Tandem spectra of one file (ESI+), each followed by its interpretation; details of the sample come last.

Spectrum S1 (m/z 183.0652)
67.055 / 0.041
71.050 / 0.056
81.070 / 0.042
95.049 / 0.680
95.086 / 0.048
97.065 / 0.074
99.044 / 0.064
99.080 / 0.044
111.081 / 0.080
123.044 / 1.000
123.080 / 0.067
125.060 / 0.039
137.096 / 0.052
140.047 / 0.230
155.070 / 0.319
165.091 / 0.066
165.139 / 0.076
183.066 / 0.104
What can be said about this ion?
Tentative: Syringaldehyde (C9H10O4, [M+H]+), COc1cc(C=O)cc(OC)c1O, or a close isomer. It comes off at 148 s.
Peak formulas, by exact mass: 67.055 C5H7+ | 95.049 C6H7O+ | 123.044 C7H7O2+ | 140.047 C7H8O3+• | 155.070 C8H11O3+ | 183.066 C9H11O4+ (precursor)

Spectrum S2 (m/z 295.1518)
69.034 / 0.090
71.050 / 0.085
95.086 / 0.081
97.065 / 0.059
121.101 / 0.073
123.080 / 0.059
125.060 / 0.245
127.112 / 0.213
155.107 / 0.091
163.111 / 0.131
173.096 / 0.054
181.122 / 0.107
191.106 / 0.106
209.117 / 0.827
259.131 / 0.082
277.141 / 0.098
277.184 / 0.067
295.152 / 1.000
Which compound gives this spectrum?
Ion formula C14H24NaO5+; adduct and structure open. This ion alone may not settle the call. It comes off at 152 s.
Peak formulas, by exact mass: 69.034 C4H5O+ | 71.050 C4H7O+ | 95.086 C7H11+ | 97.065 C6H9O+ | 121.101 C9H13+ | 123.080 C8H11O+ | 125.060 C7H9O2+ | 127.112 C8H15O+ | 155.107 C9H15O2+ | 163.111 C11H15O+ | 173.096 C12H13O+ | 181.122 C11H17O2+ | 191.106 C12H15O2+ | 209.117 C12H17O3+ | 277.141 C14H22NaO4+ | 295.152 C14H24NaO5+ (precursor)

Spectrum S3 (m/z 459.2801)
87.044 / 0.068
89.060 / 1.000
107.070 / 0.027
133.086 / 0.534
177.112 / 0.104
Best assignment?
C20H42O11, seen as [M+H]+; assigned to decaethylene glycol, OCCOCCOCCOCCOCCOCCOCCOCCOCCOCCO. It comes off at 154 s.
Peak formulas, by exact mass: 87.044 C4H7O2+ | 89.060 C4H9O2+ | 133.086 C6H13O3+ | 177.112 C8H17O4+
Candidates for C20H42O11 [M+H]+, with the chance of each: decaethylene glycol, OCCOCCOCCOCCOCCOCCOCCOCCOCCOCCO 0.92 | none of these 0.08

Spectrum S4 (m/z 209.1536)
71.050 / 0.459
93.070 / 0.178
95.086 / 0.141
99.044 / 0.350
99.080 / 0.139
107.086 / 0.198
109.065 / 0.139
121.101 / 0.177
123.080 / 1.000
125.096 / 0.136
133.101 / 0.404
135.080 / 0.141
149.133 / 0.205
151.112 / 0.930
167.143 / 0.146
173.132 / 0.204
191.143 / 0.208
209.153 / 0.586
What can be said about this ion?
Ion formula C13H21O2+; adduct and structure open. It comes off at 155 s.
Peak formulas, by exact mass: 71.050 C4H7O+ | 93.070 C7H9+ | 95.086 C7H11+ | 99.044 C5H7O2+ | 99.080 C6H11O+ | 107.086 C8H11+ | 109.065 C7H9O+ | 121.101 C9H13+ | 123.080 C8H11O+ | 125.096 C8H13O+ | 133.101 C10H13+ | 135.080 C9H11O+ | 149.133 C11H17+ | 151.112 C10H15O+ | 167.143 C11H19O+ | 173.132 C13H17+ | 191.143 C13H19O+ | 209.153 C13H21O2+ (precursor)

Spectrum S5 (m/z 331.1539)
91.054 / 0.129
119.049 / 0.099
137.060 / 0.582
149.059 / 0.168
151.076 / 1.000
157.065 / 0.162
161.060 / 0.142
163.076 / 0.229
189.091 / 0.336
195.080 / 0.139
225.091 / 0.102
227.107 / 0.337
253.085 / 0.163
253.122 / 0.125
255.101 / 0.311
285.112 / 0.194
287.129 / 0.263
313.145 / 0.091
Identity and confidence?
Ion formula C19H23O5+; adduct and structure open. It comes off at 156 s.
Peak formulas, by exact mass: 91.054 C7H7+ | 119.049 C8H7O+ | 137.060 C8H9O2+ | 149.059 C9H9O2+ | 151.076 C9H11O2+ | 157.065 C11H9O+ | 161.060 C10H9O2+ | 163.076 C10H11O2+ | 189.091 C12H13O2+ | 195.080 C14H11O+ | 225.091 C15H13O2+ | 227.107 C15H15O2+ | 253.122 C17H17O2+ | 255.101 C16H15O3+ | 285.112 C17H17O4+ | 287.129 C17H19O4+

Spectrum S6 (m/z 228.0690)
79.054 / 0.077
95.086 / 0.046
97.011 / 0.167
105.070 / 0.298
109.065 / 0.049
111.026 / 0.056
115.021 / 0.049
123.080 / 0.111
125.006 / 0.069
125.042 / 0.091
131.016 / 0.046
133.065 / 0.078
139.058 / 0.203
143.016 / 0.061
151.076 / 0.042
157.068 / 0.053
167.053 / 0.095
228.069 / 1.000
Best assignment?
Tentative composition C10H14NO3S+. It comes off at 156 s.
Peak formulas, by exact mass: 79.054 C6H7+ | 95.086 C7H11+ | 97.011 C5H5S+ | 105.070 C8H9+ | 109.065 C7H9O+ | 111.026 C6H7S+ | 115.021 C5H7OS+ | 123.080 C8H11O+ | 125.006 C6H5OS+ | 125.042 C7H9S+ | 131.016 C5H7O2S+ | 133.065 C9H9O+ | 139.058 C8H11S+ | 143.016 C6H7O2S+ | 151.076 C9H11O2+ | 157.068 C8H13OS+ | 167.053 C9H11OS+ | 228.069 C10H14NO3S+ (precursor)

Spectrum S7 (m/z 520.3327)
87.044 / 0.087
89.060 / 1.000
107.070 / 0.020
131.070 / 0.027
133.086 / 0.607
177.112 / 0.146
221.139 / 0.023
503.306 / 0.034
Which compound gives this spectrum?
[M+NH4]+, C22H46O12, OCCOCCOCCOCCOCCOCCOCCOCCOCCOCCOCCO, undecaethylene glycol [level 2]. It comes off at 157 s.
Peak formulas, by exact mass: 87.044 C4H7O2+ | 89.060 C4H9O2+ | 131.070 C6H11O3+ | 133.086 C6H13O3+ | 177.112 C8H17O4+ | 221.139 C10H21O5+ | 503.306 C22H47O12+

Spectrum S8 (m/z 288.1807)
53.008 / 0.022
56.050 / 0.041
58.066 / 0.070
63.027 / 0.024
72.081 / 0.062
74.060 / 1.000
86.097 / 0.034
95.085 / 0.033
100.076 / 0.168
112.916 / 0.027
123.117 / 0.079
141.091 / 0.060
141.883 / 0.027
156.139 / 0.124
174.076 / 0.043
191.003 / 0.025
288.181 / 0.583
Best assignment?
Likely formula C14H25NO5 ([M+H]+, ion C14H26NO5+). It comes off at 158 s.
Peak formulas, by exact mass: 56.050 C3H6N+ | 58.066 C3H8N+ | 72.081 C4H10N+ | 74.060 C3H8NO+ | 100.076 C5H10NO+ | 123.117 C9H15+ | 141.091 C8H13O2+ | 156.139 C9H18NO+ | 174.076 C7H12NO4+ | 288.181 C14H26NO5+ (precursor)
Candidates for C14H25NO5 [M+H]+, with the chance of each: COC(=O)CCC(=O)OC1CC(C)(C)N(O)C(C)(C)C1 0.16 | CC1(C)CC(OC(=O)CCCC(=O)O)CC(C)(C)N1O (in silico) 0.11 | CC(CC(=O)O)C(=O)OC1CC(C)(C)N(O)C(C)(C)C1 0.04 | none of these 0.69

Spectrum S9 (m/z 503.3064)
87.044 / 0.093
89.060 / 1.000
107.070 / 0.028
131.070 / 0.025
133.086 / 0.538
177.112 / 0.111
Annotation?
C22H46O12, seen as [M+H]+. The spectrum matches undecaethylene glycol, C(COCCOCCOCCOCCOCCOCCOCCOCCO)OCCOCCO (MSI level 2). It comes off at 158 s.
Peak formulas, by exact mass: 87.044 C4H7O2+ | 89.060 C4H9O2+ | 107.070 C4H11O3+ | 131.070 C6H11O3+ | 133.086 C6H13O3+ | 177.112 C8H17O4+

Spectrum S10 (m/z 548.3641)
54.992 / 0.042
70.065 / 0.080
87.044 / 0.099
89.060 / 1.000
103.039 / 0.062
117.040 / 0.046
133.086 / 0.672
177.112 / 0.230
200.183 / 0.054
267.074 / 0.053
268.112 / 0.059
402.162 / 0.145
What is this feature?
Likely formula C24H50O12 ([M+NH4]+, ion C24H54NO12+). It comes off at 159 s.
Peak formulas, by exact mass: 87.044 C4H7O2+ | 89.060 C4H9O2+ | 103.039 C4H7O3+ | 133.086 C6H13O3+ | 177.112 C8H17O4+
Candidates for C24H50O12 [M+NH4]+, with the chance of each: CCOCCOCCOCCOCCOCCOCCOCCOCCOCCOCCOCCO (in silico) 0.13 | none of these 0.87

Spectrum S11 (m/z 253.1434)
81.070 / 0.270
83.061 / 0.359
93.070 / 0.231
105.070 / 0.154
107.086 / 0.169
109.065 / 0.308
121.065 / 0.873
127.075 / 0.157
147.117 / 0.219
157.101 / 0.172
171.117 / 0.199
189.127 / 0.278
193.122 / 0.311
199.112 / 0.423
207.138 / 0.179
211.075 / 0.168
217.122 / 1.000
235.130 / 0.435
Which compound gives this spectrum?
Ion formula C14H21O4+; adduct and structure open. It comes off at 162 s.
Peak formulas, by exact mass: 81.070 C6H9+ | 93.070 C7H9+ | 105.070 C8H9+ | 107.086 C8H11+ | 109.065 C7H9O+ | 121.065 C8H9O+ | 127.075 C7H11O2+ | 147.117 C11H15+ | 157.101 C12H13+ | 171.117 C13H15+ | 189.127 C13H17O+ | 193.122 C12H17O2+ | 199.112 C14H15O+ | 207.138 C13H19O2+ | 217.122 C14H17O2+

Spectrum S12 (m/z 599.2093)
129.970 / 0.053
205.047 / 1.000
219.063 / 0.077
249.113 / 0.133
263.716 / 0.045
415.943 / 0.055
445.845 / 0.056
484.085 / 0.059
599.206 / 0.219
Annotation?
Likely formula C29H36O12 ([M+Na]+, ion C29H36NaO12+). It comes off at 162 s.
Peak formulas, by exact mass: 205.047 C9H10NaO4+ | 219.063 C10H12NaO4+ | 249.113 C14H17O4+ | 599.206 C29H36NaO12+ (precursor)

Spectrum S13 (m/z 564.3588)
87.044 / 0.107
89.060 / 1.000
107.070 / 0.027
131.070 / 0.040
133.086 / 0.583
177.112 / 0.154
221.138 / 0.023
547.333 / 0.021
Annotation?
dodecaethylene glycol, C24H50O13, [M+NH4]+, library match (level 2). SMILES OCCOCCOCCOCCOCCOCCOCCOCCOCCOCCOCCOCCO. It comes off at 163 s.
Peak formulas, by exact mass: 87.044 C4H7O2+ | 89.060 C4H9O2+ | 131.070 C6H11O3+ | 133.086 C6H13O3+ | 177.112 C8H17O4+ | 221.138 C10H21O5+ | 547.333 C24H51O13+

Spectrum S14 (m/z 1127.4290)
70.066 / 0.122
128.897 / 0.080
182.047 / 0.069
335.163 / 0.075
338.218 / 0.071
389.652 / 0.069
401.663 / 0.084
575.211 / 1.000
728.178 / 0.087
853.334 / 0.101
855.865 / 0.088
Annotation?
Unknown. It comes off at 163 s.

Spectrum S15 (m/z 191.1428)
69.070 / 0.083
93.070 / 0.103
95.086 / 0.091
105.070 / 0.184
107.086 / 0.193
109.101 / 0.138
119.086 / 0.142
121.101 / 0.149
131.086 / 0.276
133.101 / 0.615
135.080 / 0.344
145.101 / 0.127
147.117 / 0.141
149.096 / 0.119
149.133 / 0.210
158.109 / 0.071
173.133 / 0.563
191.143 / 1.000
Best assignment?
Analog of b-Caryophyllene oxide (C=C1CCC2OC2(C)CCC2C1CC2(C)C); mass difference -30.0470, -C2H6. So [M+H]+ of C13H18O. The scaffold is a hypothesis. It comes off at 165 s.
Peak formulas, by exact mass: 69.070 C5H9+ | 93.070 C7H9+ | 95.086 C7H11+ | 105.070 C8H9+ | 107.086 C8H11+ | 109.101 C8H13+ | 119.086 C9H11+ | 121.101 C9H13+ | 131.086 C10H11+ | 133.101 C10H13+ | 135.080 C9H11O+ | 145.101 C11H13+ | 147.117 C11H15+ | 149.096 C10H13O+ | 149.133 C11H17+ | 173.133 C13H17+ | 191.143 C13H19O+ (precursor)

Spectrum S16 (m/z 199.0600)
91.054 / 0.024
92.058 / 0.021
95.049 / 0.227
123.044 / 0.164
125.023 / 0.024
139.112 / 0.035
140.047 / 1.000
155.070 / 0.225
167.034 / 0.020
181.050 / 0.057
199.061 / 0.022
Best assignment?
C9H10O5, seen as [M+H]+. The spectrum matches Syringic acid, COc1cc(C(=O)O)cc(OC)c1O (MSI level 2). It comes off at 165 s.
Peak formulas, by exact mass: 95.049 C6H7O+ | 123.044 C7H7O2+ | 125.023 C6H5O3+ | 140.047 C7H8O3+• | 155.070 C8H11O3+ | 167.034 C8H7O4+ | 181.050 C9H9O4+ | 199.061 C9H11O5+ (precursor)

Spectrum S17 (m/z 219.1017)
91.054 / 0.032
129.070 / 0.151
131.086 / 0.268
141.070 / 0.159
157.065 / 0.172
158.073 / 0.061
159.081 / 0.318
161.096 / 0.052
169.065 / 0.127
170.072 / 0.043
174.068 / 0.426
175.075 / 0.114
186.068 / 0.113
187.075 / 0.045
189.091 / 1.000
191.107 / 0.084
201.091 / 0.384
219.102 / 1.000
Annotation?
Ion formula C13H15O3+; adduct and structure open. It comes off at 167 s.
Peak formulas, by exact mass: 129.070 C10H9+ | 131.086 C10H11+ | 141.070 C11H9+ | 157.065 C11H9O+ | 159.081 C11H11O+ | 161.096 C11H13O+ | 169.065 C12H9O+ | 174.068 C11H10O2+• | 175.075 C11H11O2+ | 186.068 C12H10O2+• | 187.075 C12H11O2+ | 189.091 C12H13O2+ | 191.107 C12H15O2+ | 201.091 C13H13O2+ | 219.102 C13H15O3+ (precursor)

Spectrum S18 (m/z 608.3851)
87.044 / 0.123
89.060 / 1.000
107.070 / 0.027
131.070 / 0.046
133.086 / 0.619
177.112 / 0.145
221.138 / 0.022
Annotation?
Tentative: HO-PEG13-OH (C26H54O14, [M+NH4]+), OCCOCCOCCOCCOCCOCCOCCOCCOCCOCCOCCOCCOCCO, or a close isomer. It comes off at 167 s.
Peak formulas, by exact mass: 87.044 C4H7O2+ | 89.060 C4H9O2+ | 133.086 C6H13O3+ | 177.112 C8H17O4+ | 221.138 C10H21O5+

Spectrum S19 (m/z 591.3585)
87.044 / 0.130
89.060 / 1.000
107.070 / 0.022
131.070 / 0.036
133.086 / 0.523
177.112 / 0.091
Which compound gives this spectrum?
C26H54O14, seen as [M+H]+. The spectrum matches HO-PEG13-OH, OCCOCCOCCOCCOCCOCCOCCOCCOCCOCCOCCOCCOCCO (MSI level 2). It comes off at 167 s.
Peak formulas, by exact mass: 87.044 C4H7O2+ | 89.060 C4H9O2+ | 131.070 C6H11O3+ | 133.086 C6H13O3+ | 177.112 C8H17O4+

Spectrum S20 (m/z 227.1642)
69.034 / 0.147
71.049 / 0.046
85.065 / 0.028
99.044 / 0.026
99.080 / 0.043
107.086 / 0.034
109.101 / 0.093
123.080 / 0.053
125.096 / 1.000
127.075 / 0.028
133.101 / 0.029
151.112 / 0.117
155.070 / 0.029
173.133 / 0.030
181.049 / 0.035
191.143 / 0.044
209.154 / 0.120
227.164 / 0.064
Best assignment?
Likely formula C13H22O3 ([M+H]+, ion C13H23O3+). It comes off at 168 s.
Peak formulas, by exact mass: 69.034 C4H5O+ | 71.049 C4H7O+ | 99.080 C6H11O+ | 109.101 C8H13+ | 123.080 C8H11O+ | 125.096 C8H13O+ | 151.112 C10H15O+ | 191.143 C13H19O+ | 209.154 C13H21O2+ | 227.164 C13H23O3+ (precursor)

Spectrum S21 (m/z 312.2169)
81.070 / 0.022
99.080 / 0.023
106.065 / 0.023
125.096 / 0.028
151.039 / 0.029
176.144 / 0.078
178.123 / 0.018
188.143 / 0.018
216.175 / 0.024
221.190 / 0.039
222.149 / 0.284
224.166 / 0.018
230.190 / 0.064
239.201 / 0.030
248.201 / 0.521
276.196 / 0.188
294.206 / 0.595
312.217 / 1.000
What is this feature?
Likely formula C17H29NO4 ([M+H]+, ion C17H30NO4+). It comes off at 169 s.
Peak formulas, by exact mass: 125.096 C8H13O+ | 151.039 C8H7O3+ | 176.144 C12H18N+ | 221.190 C15H25O+ | 222.149 C13H20NO2+ | 230.190 C16H24N+ | 239.201 C15H27O2+ | 248.201 C16H26NO+ | 276.196 C17H26NO2+ | 294.206 C17H28NO3+ | 312.217 C17H30NO4+ (precursor)

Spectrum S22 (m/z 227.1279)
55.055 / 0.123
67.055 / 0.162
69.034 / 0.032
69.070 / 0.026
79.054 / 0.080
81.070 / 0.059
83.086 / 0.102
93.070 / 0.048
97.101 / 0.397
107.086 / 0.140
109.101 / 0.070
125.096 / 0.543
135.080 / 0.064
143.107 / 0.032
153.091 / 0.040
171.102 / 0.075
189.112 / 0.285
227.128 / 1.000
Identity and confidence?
Ion formula C12H19O4+; adduct and structure open. Possibly formed in the source. It comes off at 170 s.
Peak formulas, by exact mass: 55.055 C4H7+ | 67.055 C5H7+ | 69.034 C4H5O+ | 69.070 C5H9+ | 79.054 C6H7+ | 81.070 C6H9+ | 83.086 C6H11+ | 93.070 C7H9+ | 97.101 C7H13+ | 107.086 C8H11+ | 109.101 C8H13+ | 125.096 C8H13O+ | 135.080 C9H11O+ | 143.107 C8H15O2+ | 153.091 C9H13O2+ | 171.102 C9H15O3+ | 189.112 C9H17O4+ | 227.128 C12H19O4+ (precursor)

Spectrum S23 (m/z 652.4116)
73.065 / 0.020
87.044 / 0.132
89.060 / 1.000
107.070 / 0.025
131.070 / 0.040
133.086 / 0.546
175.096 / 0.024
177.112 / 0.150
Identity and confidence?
Formula C28H58O15, ion [M+NH4]+. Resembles HO-PEG14-OH (OCCOCCOCCOCCOCCOCCOCCOCCOCCOCCOCCOCCOCCOCCO) but not peak for peak; possibly an isomer. It comes off at 171 s.
Peak formulas, by exact mass: 73.065 C4H9O+ | 87.044 C4H7O2+ | 89.060 C4H9O2+ | 131.070 C6H11O3+ | 133.086 C6H13O3+ | 175.096 C8H15O4+ | 177.112 C8H17O4+

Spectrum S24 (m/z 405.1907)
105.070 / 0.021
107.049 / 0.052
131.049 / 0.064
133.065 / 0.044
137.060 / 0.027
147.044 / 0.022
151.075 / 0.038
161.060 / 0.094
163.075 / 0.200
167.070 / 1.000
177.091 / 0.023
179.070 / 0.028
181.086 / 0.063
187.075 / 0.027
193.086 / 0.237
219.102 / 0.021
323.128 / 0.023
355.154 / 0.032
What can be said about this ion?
Ion formula C22H29O7+; adduct and structure open. It comes off at 171 s.
Peak formulas, by exact mass: 107.049 C7H7O+ | 131.049 C9H7O+ | 133.065 C9H9O+ | 161.060 C10H9O2+ | 163.075 C10H11O2+ | 167.070 C9H11O3+ | 181.086 C10H13O3+ | 193.086 C11H13O3+

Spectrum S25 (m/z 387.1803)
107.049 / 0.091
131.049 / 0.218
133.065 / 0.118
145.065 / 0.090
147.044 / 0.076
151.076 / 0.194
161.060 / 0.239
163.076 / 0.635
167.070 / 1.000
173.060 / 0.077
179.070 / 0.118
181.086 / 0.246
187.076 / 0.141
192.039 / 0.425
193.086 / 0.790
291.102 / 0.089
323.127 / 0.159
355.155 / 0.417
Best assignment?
Ion formula C22H27O6+; adduct and structure open. It comes off at 173 s.
Peak formulas, by exact mass: 107.049 C7H7O+ | 131.049 C9H7O+ | 133.065 C9H9O+ | 145.065 C10H9O+ | 147.044 C9H7O2+ | 151.076 C9H11O2+ | 161.060 C10H9O2+ | 163.076 C10H11O2+ | 167.070 C9H11O3+ | 173.060 C11H9O2+ | 179.070 C10H11O3+ | 181.086 C10H13O3+ | 187.076 C12H11O2+ | 193.086 C11H13O3+ | 291.102 C19H15O3+ | 323.127 C20H19O4+ | 355.155 C21H23O5+

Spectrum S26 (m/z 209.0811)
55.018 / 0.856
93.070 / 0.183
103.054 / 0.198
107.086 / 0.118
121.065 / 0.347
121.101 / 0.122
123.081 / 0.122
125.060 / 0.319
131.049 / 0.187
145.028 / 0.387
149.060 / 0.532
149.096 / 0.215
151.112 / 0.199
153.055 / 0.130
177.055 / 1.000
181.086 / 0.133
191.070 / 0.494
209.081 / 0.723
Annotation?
Ion formula C11H13O4+; adduct and structure open. It comes off at 174 s.
Peak formulas, by exact mass: 55.018 C3H3O+ | 93.070 C7H9+ | 103.054 C8H7+ | 107.086 C8H11+ | 121.065 C8H9O+ | 121.101 C9H13+ | 123.081 C8H11O+ | 125.060 C7H9O2+ | 131.049 C9H7O+ | 145.028 C9H5O2+ | 149.060 C9H9O2+ | 153.055 C8H9O3+ | 177.055 C10H9O3+ | 181.086 C10H13O3+ | 191.070 C11H11O3+ | 209.081 C11H13O4+ (precursor)
Candidates, with the chance of each: Sinapaldehyde, COc1cc(C=CC=O)cc(OC)c1O as [M+H]+ 0.30 | Genipin, COC(=O)C1=COC(O)C2C(CO)=CCC12 as [M+H-H2O]+ 0.06 | none of these 0.64

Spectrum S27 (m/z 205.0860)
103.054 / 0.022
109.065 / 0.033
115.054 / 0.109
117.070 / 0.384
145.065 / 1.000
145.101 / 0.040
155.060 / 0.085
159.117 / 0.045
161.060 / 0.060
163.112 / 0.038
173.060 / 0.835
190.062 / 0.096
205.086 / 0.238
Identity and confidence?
Ion formula C12H13O3+; adduct and structure open. It comes off at 175 s.
Peak formulas, by exact mass: 115.054 C9H7+ | 117.070 C9H9+ | 145.065 C10H9O+ | 161.060 C10H9O2+ | 173.060 C11H9O2+ | 205.086 C12H13O3+ (precursor)

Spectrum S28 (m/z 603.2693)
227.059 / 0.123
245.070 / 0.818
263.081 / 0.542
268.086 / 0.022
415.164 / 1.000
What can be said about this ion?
Not annotated. It comes off at 176 s.

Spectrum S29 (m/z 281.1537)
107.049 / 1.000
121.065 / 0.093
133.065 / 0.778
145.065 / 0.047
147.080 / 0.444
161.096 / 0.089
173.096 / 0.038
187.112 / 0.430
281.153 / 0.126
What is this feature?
Ion formula C19H21O2+; adduct and structure open. It comes off at 179 s.
Peak formulas, by exact mass: 107.049 C7H7O+ | 121.065 C8H9O+ | 133.065 C9H9O+ | 145.065 C10H9O+ | 147.080 C10H11O+ | 161.096 C11H13O+ | 187.112 C13H15O+ | 281.153 C19H21O2+ (precursor)

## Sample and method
Species: Homo sapiens
MS platform: Q Exactive
Preparation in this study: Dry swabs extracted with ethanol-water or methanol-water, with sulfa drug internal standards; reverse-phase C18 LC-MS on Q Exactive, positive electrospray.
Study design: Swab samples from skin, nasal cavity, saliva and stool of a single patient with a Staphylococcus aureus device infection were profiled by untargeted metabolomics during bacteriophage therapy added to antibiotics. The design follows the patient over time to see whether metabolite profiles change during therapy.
Extract: ethanol-water (1:1)
Treatment: bacteriophage therapy with antibiotics
Time: day 2
Method: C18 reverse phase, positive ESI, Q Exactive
Material: skin swab
Clinical group: Staphylococcus aureus device infection
Title: Bacteriophage
MassIVE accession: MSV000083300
